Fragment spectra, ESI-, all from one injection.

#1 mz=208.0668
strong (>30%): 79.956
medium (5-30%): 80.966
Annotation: C7H14NO4S-; most likely C7H15NO4S as [M-H]-. No structure assigned. Elutes at 3.7 min.
Assigned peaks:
  80.966 HO3S-

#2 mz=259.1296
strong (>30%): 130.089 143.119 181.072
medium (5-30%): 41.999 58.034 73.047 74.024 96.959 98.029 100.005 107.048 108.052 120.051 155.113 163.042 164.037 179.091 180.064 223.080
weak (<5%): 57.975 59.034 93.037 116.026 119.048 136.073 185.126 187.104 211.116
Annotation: C11H19N2O5-; most likely C11H20N2O5 as [M-H]-. No structure assigned. Elutes at 3.7 min.
Assigned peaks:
  143.119 C7H15N2O-
  100.005 C3H2NO3-
  74.024 C2H4NO2-
  41.999 CNO-

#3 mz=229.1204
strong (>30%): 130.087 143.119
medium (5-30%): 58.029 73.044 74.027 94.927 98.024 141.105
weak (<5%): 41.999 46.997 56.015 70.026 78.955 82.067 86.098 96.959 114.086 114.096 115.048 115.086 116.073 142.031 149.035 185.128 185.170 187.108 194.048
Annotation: C10H17N2O4-; most likely C10H18N2O4 as [M-H]-. No structure assigned. Likely class: Carboxylic acids and derivatives. Elutes at 3.8 min.
Assigned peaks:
  149.035 C7H5N2O2- loss of C3H12O2
  143.119 C7H15N2O- loss of C3H2O3
  130.087 C6H12NO2- loss of C4H5NO2
  116.073 C5H10NO2-
  98.024 C4H4NO2-
  58.029 C2H4NO-
  41.999 CNO-

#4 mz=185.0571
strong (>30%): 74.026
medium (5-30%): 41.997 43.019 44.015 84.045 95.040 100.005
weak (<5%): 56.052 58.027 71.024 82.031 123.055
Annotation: Composition C7H9N2O4-; not identified further. Likely class: Carboxylic acids and derivatives. Elutes at 3.8 min.
Assigned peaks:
  100.005 C3H2NO3- loss of C4H7NO
  84.045 C4H6NO-
  74.026 C2H4NO2-
  44.015 CH2NO-
  43.019 C2H3O-

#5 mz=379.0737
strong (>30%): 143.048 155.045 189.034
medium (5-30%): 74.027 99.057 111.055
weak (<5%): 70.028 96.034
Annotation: Composition C12H19N4O6S2-; not identified further. Elutes at 3.9 min.
Assigned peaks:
  189.034 C6H9N2O3S-
  155.045 C6H7N2O3-
  111.055 C5H7N2O-
  99.057 C4H7N2O-

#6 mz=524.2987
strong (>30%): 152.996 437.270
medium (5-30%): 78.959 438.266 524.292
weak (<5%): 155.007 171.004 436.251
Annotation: C24H48NO9P, seen as [M-H]-: LPS 18:0. The spectrum gives chain length, not branching or attachment site. Compound class: lysophosphatidylserine. Elutes at 3.9 min.
Assigned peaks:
  437.270 C21H42O7P- loss of C3H5NO2
  152.996 C3H6O5P-
  78.959 O3P-

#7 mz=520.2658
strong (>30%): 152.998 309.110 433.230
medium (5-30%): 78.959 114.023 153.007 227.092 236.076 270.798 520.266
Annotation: C24H43NO9P-; most likely C24H44NO9P as [M-H]-. No structure assigned. Likely class: Glycerophospholipids. Elutes at 4.0 min.
Assigned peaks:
  520.266 C24H43NO9P- (precursor)
  309.110 C12H22O7P-
  227.092 C11H15O5-
  78.959 O3P-

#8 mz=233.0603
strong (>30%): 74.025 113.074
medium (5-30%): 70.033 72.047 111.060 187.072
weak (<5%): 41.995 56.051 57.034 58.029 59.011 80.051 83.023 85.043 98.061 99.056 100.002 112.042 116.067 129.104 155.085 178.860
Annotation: C8H13N2O4S-; most likely C8H14N2O4S as [M-H]-. No structure assigned. Likely class: Carboxylic acids and derivatives. Elutes at 4.0 min.
Assigned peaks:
  187.072 C7H11N2O4- loss of CH2S
  99.056 C4H7N2O-
  98.061 C5H8NO-
  74.025 C2H4NO2-
  72.047 C3H6NO-

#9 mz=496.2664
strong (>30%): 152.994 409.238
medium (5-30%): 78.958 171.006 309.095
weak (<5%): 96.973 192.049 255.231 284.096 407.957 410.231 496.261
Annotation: LPS 16:0, C22H44NO9P, [M-H]- (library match). Elutes at 4.0 min.
Assigned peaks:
  409.238 C19H38O7P- loss of C3H5NO2
  171.006 C3H8O6P-
  152.994 C3H6O5P-
  78.958 O3P-

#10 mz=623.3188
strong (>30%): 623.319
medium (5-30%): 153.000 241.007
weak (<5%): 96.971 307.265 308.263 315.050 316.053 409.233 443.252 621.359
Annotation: Composition C29H52O12P-; not identified further. Likely class: Glycerophospholipids. Elutes at 4.0 min.
Assigned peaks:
  623.319 C29H52O12P- (precursor)
  307.265 C20H35O2-
  96.971 H2O4P-

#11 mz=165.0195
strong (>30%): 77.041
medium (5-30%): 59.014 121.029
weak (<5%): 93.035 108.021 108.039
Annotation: C8H5O4-; most likely C8H6O4 as [M-H]-. No structure assigned. Elutes at 4.0 min.
Structure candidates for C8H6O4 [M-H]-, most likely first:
  33% Terephthalic acid, O=C(O)c1ccc(C(=O)O)cc1
  5% O=C(O)C=C1C=CC(C(=O)O)=C1
  62% something else
Assigned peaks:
  121.029 C7H5O2- loss of CO2
  93.035 C6H5O- loss of C2O3
  77.041 C6H5- loss of C2O4

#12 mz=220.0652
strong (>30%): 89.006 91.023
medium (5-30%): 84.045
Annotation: C8H14NO4S-; most likely C8H15NO4S as [M-H]-. No structure assigned. Likely class: Carboxylic acids and derivatives. Elutes at 4.0 min.
Structure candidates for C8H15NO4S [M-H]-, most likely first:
  45% N-Acetyl-S- (3-hydroxypropyl)-cysteine, CC(=O)NC(CSCCCO)C(=O)O
  19% N-Acetyl-S-(2-hydroxypropyl)-cysteine, CC(=O)NC(CSCC(C)O)C(=O)O
  36% something else
Assigned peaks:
  91.023 C3H7OS-
  89.006 C3H5OS-
  84.045 C4H6NO-

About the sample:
Sample origin: Homo sapiens
Instrument: ABI Sciex 6600 TripleTOF
Study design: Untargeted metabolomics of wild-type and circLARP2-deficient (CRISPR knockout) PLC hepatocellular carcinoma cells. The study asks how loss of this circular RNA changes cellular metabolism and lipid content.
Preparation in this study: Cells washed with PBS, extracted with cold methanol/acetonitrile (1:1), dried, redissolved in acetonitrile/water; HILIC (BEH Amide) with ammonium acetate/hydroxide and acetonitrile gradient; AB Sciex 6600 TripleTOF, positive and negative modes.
Run details: strain: PLC/PRF/5 (PLC) hepatocellular carcinoma cell line; material: Cultured cells; genotype: wild type; chromatography: HILIC; ACQUITY UPLC BEH Amide (100 x 2.1mm,1.7um)
Dataset: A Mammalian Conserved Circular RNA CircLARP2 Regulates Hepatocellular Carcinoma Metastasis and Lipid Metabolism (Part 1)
